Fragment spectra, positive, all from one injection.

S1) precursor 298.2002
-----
    60.0812 16 (C3H10N+)
    67.0546 7 (C5H7+)
    81.0700 10 (C6H9+)
    84.9598 13
    85.0285 100 (C4H5O2+)
    93.0698 11 (C7H9+)
    95.0855 29 (C7H11+)
    107.0855 8 (C8H11+)
    109.1012 10 (C8H13+)
    119.0855 8 (C9H11+)
    121.1011 8 (C9H13+)
    161.1325 12 (C12H17+)
    179.1429 8 (C12H19O+)
    298.2004 38 (C16H28NO4+ (precursor))
-----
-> [M+H]+ of CAR 9:2, C16H27NO4 (rule-based lipid annotation). The chain is known only by its carbons and double bonds. RT = 5.1 min

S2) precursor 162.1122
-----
    60.0812 30 (C3H10N+)
    67.0545 11 (C5H7+ loss of C2H9NO3)
    84.9598 14
    85.0285 43 (C4H5O2+ loss of C3H11NO)
    91.0542 13 (C7H7+ loss of H9NO3)
    102.0913 7 (C5H12NO+ loss of C2H4O2)
    103.0389 24 (C4H7O3+ loss of C3H9N)
    105.0699 13
    119.0491 10
    119.0855 18
    133.1011 9
    138.0340 6
    144.1019 8 (C7H14NO2+ loss of H2O)
    162.1125 100 (C7H16NO3+ (precursor))
-----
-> Ion formula C7H16NO3+; adduct and structure open. Confidence 1.00. RT = 5.1 min

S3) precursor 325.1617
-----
    60.0812 3
    67.0545 17 (C5H7+)
    81.0700 45 (C6H9+)
    85.0284 16 (C4H5O2+)
    85.0648 5 (C5H9O+)
    95.0855 3 (C7H11+)
    121.1011 4 (C9H13+)
    123.1167 44 (C9H15+)
    141.1273 3 (C9H17O+)
    183.1380 6 (C11H19O2+)
    205.1199 7 (C11H18NaO2+)
    265.1406 50 (C13H22NaO4+ loss of C2H4O2)
    266.1439 4
    325.1618 100 (C15H26NaO6+ (precursor))
-----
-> C15H26NaO6+; most likely C15H26O6 as [M+Na]+. No structure assigned. Confidence 0.98. RT = 5.1 min.
Ranked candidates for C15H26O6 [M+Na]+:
(3,6-diacetyloxy-2,4-dimethylheptyl) acetate, CC(=O)OCC(C)C(OC(C)=O)C(C)CC(C)OC(C)=O 0.05
[(3R,4S,6R)-4,6-diacetyloxy-7-methyloctan-3-yl] acetate, CCC(OC(C)=O)C(CC(OC(C)=O)C(C)C)OC(C)=O 0.04
CCCCCC(OC(C)=O)C(CCOC(C)=O)OC(C)=O (in silico) 0.03
other 0.88

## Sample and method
Organism or sample type: Homo sapiens
MS platform: Q Exactive
Study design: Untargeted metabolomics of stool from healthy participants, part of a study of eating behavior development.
Material: stool
Clinical group: healthy
Method: C18 RP-UHPLC, Q Exactive, positive mode
Extract: ethanol-water (9:1)
Dataset: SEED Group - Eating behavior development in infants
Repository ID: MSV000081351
